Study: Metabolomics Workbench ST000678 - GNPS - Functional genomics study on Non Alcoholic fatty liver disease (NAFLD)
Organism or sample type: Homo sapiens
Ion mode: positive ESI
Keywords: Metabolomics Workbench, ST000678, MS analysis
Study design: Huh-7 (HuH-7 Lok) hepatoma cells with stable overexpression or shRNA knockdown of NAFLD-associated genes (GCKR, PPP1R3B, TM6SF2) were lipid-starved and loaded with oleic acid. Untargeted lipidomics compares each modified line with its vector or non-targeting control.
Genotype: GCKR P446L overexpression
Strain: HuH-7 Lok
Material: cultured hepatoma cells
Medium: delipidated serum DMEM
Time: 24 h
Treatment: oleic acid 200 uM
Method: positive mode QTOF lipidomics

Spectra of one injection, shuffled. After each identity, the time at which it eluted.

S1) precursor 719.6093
* 719.6050 <9999> <C40H84N2O6P+ precursor>
* 184.0732 <3979> <C5H15NO4P+>
* 578.5143 <2030>
* 576.5064 <532>
* 577.5079 <505>
* 124.9994 <83>
* 575.5073 <61>
* 717.3112 <61>
S2) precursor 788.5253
* 647.5053 <9999> <C43H67O4+>
* 788.5277 <9823> <C45H75NO8P+ precursor>
* 603.5347 <1286> <C39H71O4+>
* 730.5427 <653>
* 385.2727 <256>
* 184.0720 <158>
S3) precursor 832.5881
* 832.5862 <9999> <C48H83NO8P+ precursor>
* 732.5500 <3178>
* 184.0728 <1612> <C5H15NO4P+>
* 745.5334 <58>
* 745.5703 <55>
* 647.4826 <54>
S4) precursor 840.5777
* 339.2893 <9999> <C21H39O3+>
* 840.5878 <8817>
* 782.5665 <7880> <C44H81NO8P+ loss of C2H2O2>
* 387.2901 <6464> <C25H39O3+>
* 823.5499 <5273> <C46H80O10P+ loss of NH3>
* 363.2907 <3010> <C23H39O3+>
* 805.5367 <2127> <C46H78O9P+ loss of H2O + NH3>
* 184.0728 <896> <C5H15NO4P+>
* 651.5363 <835>
* 787.5312 <796>
* 757.5518 <688>
* 781.5610 <518>
* 385.2757 <485>
* 341.3088 <465>
* 389.3046 <436> <C25H41O3+>
* 805.5726 <394>
* 337.2672 <379>
* 365.3086 <334>
* 361.2844 <219>
* 781.5378 <216>
* 271.2423 <186>
* 781.6009 <166>
S5) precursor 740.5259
* 599.5033 <9999> <C39H67O4+>
* 740.5232 <4638> <C41H75NO8P+ precursor>
* 313.2740 <1194> <C19H37O3+>
* 330.2784 <129>
S6) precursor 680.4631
* 184.0737 <9999> <C5H15NO4P+>
* 359.2595 <5899> <C23H35O3+>
* 185.0751 <3560>
* 322.2158 <3274> <C22H28NO+>
* 186.0752 <1871> <C8H12NO4+>
* 607.3949 <1602>
* 539.4357 <1373>
* 663.4603 <1218> <C38H66NO6P+•>
* 663.4941 <1142>
* 551.3250 <833>
* 396.2510 <823> <C18H39NO6P+>
* 678.3293 <769>
* 663.4275 <685>
* 59.0614 <652>
* 539.4586 <618> <C33H64O3P+>
* 539.4933 <549>
* 482.2833 <519>
* 361.2820 <505>
* 644.5463 <450>
* 361.2621 <449>
S7) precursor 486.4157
* 469.3910 <9999> <C28H53O5+ loss of NH3>
* 486.4167 <5351> <C28H56NO5+ precursor>
* 253.2893 <3303> <C18H37+>
* 353.3117 <2400>
* 199.0958 <1368> <C10H15O4+>
* 71.0866 <1058>
* 169.1941 <464> <C12H25+>
* 57.0708 <458> <C4H9+>
* 211.2407 <311>
* 199.1080 <302>
* 155.1844 <284>
* 99.1160 <270>
* 141.1591 <254>
* 183.2143 <251>
* 85.1018 <217>
* 101.0265 <215>
* 155.1727 <160>
* 101.0193 <158>
* 113.1506 <137>
* 102.0893 <130>
S8) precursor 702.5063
* 702.5093 <9999> <C38H73NO8P+ precursor>
* 184.0726 <2376> <C5H15NO4P+>
* 371.0997 <1193>
* 355.0700 <1175>
* 445.1238 <813>
* 429.0884 <749>
* 644.2919 <564>
* 341.0170 <416>
* 643.2903 <406>
* 281.0521 <362>
* 667.1849 <312>
* 223.0629 <234>
* 266.9970 <227>
* 297.0826 <216>
* 685.2008 <84>
* 685.1810 <83>
* 519.1390 <78>
* 207.0339 <70>
* 700.2714 <67>
* 651.1505 <60>
S9) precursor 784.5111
* 599.5027 <9999> <C39H67O4+>
* 643.5269 <2776> <C41H71O5+>
* 313.2740 <633> <C19H37O3+>
* 766.5314 <360>
* 625.5125 <347>
* 363.2907 <203>
* 355.2845 <202>
* 766.5587 <139>
* 184.0741 <134>
S10) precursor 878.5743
* 601.5198 <9999> <C39H69O4+>
* 878.5755 <3713> <C45H85NO13P+ precursor>
* 861.5505 <1426> <C45H82O13P+ loss of NH3>
* 575.5022 <598> <C37H67O4+>
* 313.2721 <343>
* 341.3050 <245>
* 860.5783 <189>
S11) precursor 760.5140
* 760.5231 <9999>
* 575.5049 <8085> <C37H67O4+>
* 619.4721 <1877>
* 619.5291 <958> <C39H71O5+>
* 339.2908 <385>
* 184.0722 <248>
* 601.5175 <180>
* 702.5609 <129>
* 324.2513 <91>
S12) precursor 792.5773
* 339.2901 <9999> <C21H39O3+>
* 775.5490 <2746> <C42H80O10P+ loss of NH3>
* 757.5366 <646> <C42H78O9P+ loss of H2O + NH3>
* 603.5375 <318>
* 184.0721 <278>
* 739.5317 <134>
S13) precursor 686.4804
* 686.4837 <9999>
* 545.4549 <8691> <C35H61O4+>
* 391.2832 <2817> <C24H39O4+>
* 149.0214 <1013>
* 279.1586 <953> <C16H23O4+>
* 184.0722 <464> <C5H15NO4P+>
* 205.0857 <383> <C12H13O3+>
* 261.1442 <371>
* 167.0354 <274>
* 311.2585 <194>
* 311.2431 <91>
* 543.4466 <91>
S14) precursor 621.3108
* 621.3126 <9999> <C33H51O7P2+ precursor>
* 509.1869 <2585> <C25H35O7P2+>
* 565.2484 <1970> <C29H43O7P2+ loss of C4H8>
* 453.1240 <659> <C21H27O7P2+>
* 335.1782 <482>
* 279.1140 <385> <C15H20O3P+>
* 223.0525 <355> <C11H12O3P+>
* 271.2052 <305> <C19H27O+>
* 433.1555 <136> <C19H31O7P2+>
* 397.0593 <130> <C17H19O7P2+>
* 215.1436 <115> <C15H19O+>
* 377.0905 <52>
* 241.1942 <52>
* 243.1729 <52>
* 297.1289 <51>
S15) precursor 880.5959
* 603.5359 <9999> <C39H71O4+>
* 880.5854 <2734> <C45H87NO13P+ precursor>
* 863.5599 <1394> <C45H84O13P+ loss of NH3>
S16) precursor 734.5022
* 549.4883 <9999> <C35H65O4+>
* 339.2895 <4839> <C21H39O3+>
* 575.4998 <1112> <C37H67O4+>
* 184.0730 <796>
* 676.5264 <748>
* 480.3105 <461> <C23H47NO7P+>
* 462.2970 <381>
* 716.5646 <288>
* 593.4661 <272>
* 593.5189 <256>
* 313.2740 <240>
* 716.5267 <203>
* 551.4644 <199>
* 726.4953 <189>
* 496.3444 <145>
* 311.2619 <112>
* 545.4546 <102>
* 676.5705 <101>
S17) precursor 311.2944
* 311.2935 <9999> <C20H39O2+ precursor>
* 265.2523 <4409> <C18H33O+ loss of C2H6O>
* 247.2437 <4045>
* 135.1179 <917>
* 163.1483 <696> <C12H19+>
* 121.1019 <524> <C9H13+>
* 81.0706 <492> <C6H9+>
* 97.0683 <465>
* 95.0861 <416> <C7H11+>
* 83.0862 <407> <C6H11+>
* 139.1116 <400> <C9H15O+>
* 177.1604 <356>
* 151.1447 <354>
* 107.0866 <341>
* 97.1027 <329>
* 79.0548 <320> <C6H7+>
* 149.1315 <319> <C11H17+>
* 191.1783 <313>
* 165.1660 <304>
* 93.0704 <295> <C7H9+>
* 111.0797 <282> <C7H11O+>
* 57.0713 <272>
S18) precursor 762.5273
* 577.5199 <9999> <C37H69O4+>
* 762.5324 <7870> <C40H77NO10P+ precursor>
* 621.4891 <1106>
* 704.5750 <158>
* 339.2958 <110>
* 352.2857 <109>
S19) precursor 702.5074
* 561.4844 <9999> <C36H65O4+>
* 184.0732 <1510> <C5H15NO4P+>
* 540.5154 <119>
S20) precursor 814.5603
* 339.2896 <9999> <C21H39O3+>
* 361.2733 <7999> <C23H37O3+>
* 797.5328 <6118> <C44H78O10P+ loss of NH3>
* 756.5388 <4959>
* 184.0724 <2189> <C5H15NO4P+>
* 337.2736 <1650> <C21H37O3+>
* 796.5912 <1535>
* 363.2864 <1491>
* 625.5232 <1293>
* 779.5100 <1058>
* 756.5839 <849>
* 515.3687 <775> <C25H56O8P+>
* 629.5511 <749> <C41H73O4+>
* 729.5255 <481>
* 761.5138 <416> <C44H74O8P+ loss of 2 H2O + NH3>
* 338.2211 <407>
* 755.5577 <379>
* 704.5291 <373>
* 796.5541 <340>
* 389.3011 <317>
* 729.5460 <314>
* 185.0781 <287>
S21) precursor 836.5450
* 836.5460 <9999> <C46H79NO10P+ precursor>
* 337.2743 <6000> <C21H37O3+>
* 385.2752 <5429>
* 819.5234 <3620>
* 801.5262 <1863> <C46H76NO8P+•>
* 361.2731 <539> <C23H37O3+>
* 651.5234 <513>
* 778.5969 <484>
* 184.0740 <353> <C5H15NO4P+>
* 335.2674 <209>
* 833.9023 <205>
* 647.5384 <170>
* 387.2994 <147>
* 335.2587 <144>
* 778.6301 <143>
* 783.4888 <132>
* 778.5662 <132>
* 429.3667 <122>
* 643.3051 <120>
* 583.3696 <114>
* 778.5139 <110>
* 339.3059 <109>
S22) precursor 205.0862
* 149.0230 <9999> <C8H5O3+ loss of C4H8>
* 121.0309 <1063>
* 205.0839 <888> <C12H13O3+ precursor>
* 93.0333 <626> <C6H5O+>
* 163.9608 <325>
* 105.0347 <173>
* 144.0773 <135>
* 122.9434 <125>
S23) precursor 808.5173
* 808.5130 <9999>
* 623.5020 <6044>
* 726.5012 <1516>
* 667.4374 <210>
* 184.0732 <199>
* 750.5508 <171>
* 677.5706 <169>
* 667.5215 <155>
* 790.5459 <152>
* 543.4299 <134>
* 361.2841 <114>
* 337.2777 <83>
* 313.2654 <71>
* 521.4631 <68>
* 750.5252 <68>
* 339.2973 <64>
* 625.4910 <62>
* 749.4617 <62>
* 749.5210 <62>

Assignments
S1 (719.6093): sphingomyelin; SM 35:0;O2; C40H83N2O6P; [M+H]+. RT = 6.3 min
S2 (788.5253): Level 3: PE 40:8 | C45H74NO8P | [M+H]+. Only the total of carbons and double bonds is known. RT = 5.9 min
S3 (832.5881): Fragments are those of a phosphatidylcholine. Mass fits PC 40:7, C48H82NO8P, as [M+H]+. RT = 6.0 min
S4 (840.5777): The ion is C46H83NO10P+. Likely class: Glycerophospholipids. RT = 5.7 min
S5 (740.5259): The ion is C41H75NO8P+. Likely class: Glycerophospholipids. RT = 6.4 min
S6 (680.4631): Level 3: PC O-30:6 | C38H66NO7P | [M+H]+. RT = 5.3 min
S7 (486.4157): C28H56NO5+; most likely C28H52O5 as [M+NH4]+. No structure assigned. RT = 5.8 min
S8 (702.5063): Lipid: PC 30:2 (C38H72NO8P, [M+H]+). RT = 4.7 min
S9 (784.5111): PS 36:4, C42H74NO10P, [M+H]+; phosphatidylserine by its class-specific fragments. RT = 5.4 min
S10 (878.5743): Fragments are those of a phosphatidylinositol. Mass fits PI 36:3, C45H81O13P, as [M+NH4]+. RT = 5.9 min
S11 (760.5140): Lipid: PS 34:2 (C40H74NO10P, [M+H]+). Sum composition; the individual chains are not resolved. RT = 5.5 min
S12 (792.5773): C42H83NO10P+; most likely C42H79O10P as [M+NH4]+. No structure assigned. Likely class: Glycerophospholipids. RT = 5.8 min
S13 (686.4804): The ion is best explained as C37H69NO8P+. RT = 5.3 min
S14 (621.3108): C33H51O7P2+; most likely C33H50O7P2 as [M+H]+. No structure assigned. Likely class: Benzene and substituted derivatives. RT = 4.8 min.
Ranked candidates for C33H50O7P2 [M+H]+: 0.30 CC(C)(C)c1ccc(OP2OCC3(CO2)COP(=O)(Oc2ccc(C(C)(C)C)cc2C(C)(C)C)OC3)c(C(C)(C)C)c1 | 0.04 CC(C)(C)c1ccc(OP2(=O)OCC3(CO2)COP(=O)(c2ccc(C(C)(C)C)cc2C(C)(C)C)OC3)c(C(C)(C)C)c1 (in silico) | 0.66 none of these
S15 (880.5959): C45H87NO13P+; most likely C45H83O13P as [M+NH4]+. No structure assigned. Likely class: Glycerophospholipids. RT = 6.0 min
S16 (734.5022): phosphatidylserine; PS 32:1; C38H72NO10P; [M+H]+. Only the total of carbons and double bonds is known. RT = 5.3 min
S17 (311.2944): C20H39O2+; most likely C20H38O2 as [M+H]+. No structure assigned. Likely class: Fatty Acyls. RT = 5.3 min
S18 (762.5273): Lipid: PS 34:1 (C40H76NO10P, [M+H]+). Only the total of carbons and double bonds is known. RT = 5.9 min
S19 (702.5074): The ion is C38H73NO8P+. Likely class: Glycerophospholipids. RT = 6.0 min
S20 (814.5603): The ion is C44H81NO10P+. Likely class: Glycerophospholipids. RT = 5.4 min
S21 (836.5450): The ion is C46H79NO10P+. Likely class: Glycerophospholipids. RT = 4.9 min
S22 (205.0862): The ion is C12H13O3+. Likely class: Benzene and substituted derivatives. RT = 5.0 min
S23 (808.5173): Level 3: PS 38:6 | C44H74NO10P | [M+H]+. RT = 5.4 min
